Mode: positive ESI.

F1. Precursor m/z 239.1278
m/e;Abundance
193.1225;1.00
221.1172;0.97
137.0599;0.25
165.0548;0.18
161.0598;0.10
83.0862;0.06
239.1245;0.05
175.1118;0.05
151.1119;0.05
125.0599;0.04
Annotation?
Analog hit: a known compound | CC(C(=O)O)=C1CCC2(C)CCC(O)C(C)C2C1=O | [M+H]+ | delta -28.0313 | -C2H4. So [M+H]+ of C13H18O4. Treat the relationship as a lead only. Elutes at 9.9 min.
Assigned peaks: 83.0862 C6H11+; 175.1118 C12H15O+ (loss of CH2O2 + H2O); 193.1225 C12H17O2+ (loss of CH2O2); 221.1172 C13H17O3+ (loss of H2O)

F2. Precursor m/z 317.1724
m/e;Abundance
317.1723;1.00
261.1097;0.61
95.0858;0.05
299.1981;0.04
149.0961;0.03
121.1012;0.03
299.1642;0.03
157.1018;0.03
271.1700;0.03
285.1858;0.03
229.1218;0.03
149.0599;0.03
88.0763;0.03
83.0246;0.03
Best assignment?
The ion is C17H26NaO4+. This ion alone may not settle the call. Elutes at 9.9 min.
Assigned peaks: 95.0858 C7H11+; 121.1012 C9H13+; 149.0599 C9H9O2+; 149.0961 C10H13O+; 157.1018 C12H13+; 261.1097 C13H18NaO4+ (loss of C4H8); 317.1723 C17H26NaO4+ (precursor)

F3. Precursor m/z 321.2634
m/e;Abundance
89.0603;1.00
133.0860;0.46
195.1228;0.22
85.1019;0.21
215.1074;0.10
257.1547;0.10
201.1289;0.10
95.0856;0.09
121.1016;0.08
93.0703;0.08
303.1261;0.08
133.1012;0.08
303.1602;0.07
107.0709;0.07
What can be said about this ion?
Likely formula C17H36O5 ([M+H]+, ion C17H37O5+). Likely class: Organooxygen compounds. Elutes at 10.0 min.
Assigned peaks: 85.1019 C6H13+; 93.0703 C7H9+; 95.0856 C7H11+; 107.0709 C4H11O3+; 121.1016 C9H13+; 133.1012 C10H13+; 195.1228 C8H19O5+
Chance of each structure for C17H36O5 [M+H]+: 2-[2-[2-(2-nonoxyethoxy)ethoxy]ethoxy]ethanol, CCCCCCCCCOCCOCCOCCOCCO (0.49); 2-[2-[2-[2-(7-methyloctoxy)ethoxy]ethoxy]ethoxy]ethanol, CC(C)CCCCCCOCCOCCOCCOCCO (0.04); 2-[2-[2-[2-(2-methyloctoxy)ethoxy]ethoxy]ethoxy]ethanol, CCCCCCC(C)COCCOCCOCCOCCO (0.04); 2-[2-[2-[2-(3-methyloctoxy)ethoxy]ethoxy]ethoxy]ethanol, CCCCCC(C)CCOCCOCCOCCOCCO (0.04); 2-[2-[2-[2-(6-methyloctoxy)ethoxy]ethoxy]ethoxy]ethanol, CCC(C)CCCCCOCCOCCOCCOCCO (0.03); other (0.36)

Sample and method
Acquired on: Q Exactive
Sample metadata: run type: blank
Title: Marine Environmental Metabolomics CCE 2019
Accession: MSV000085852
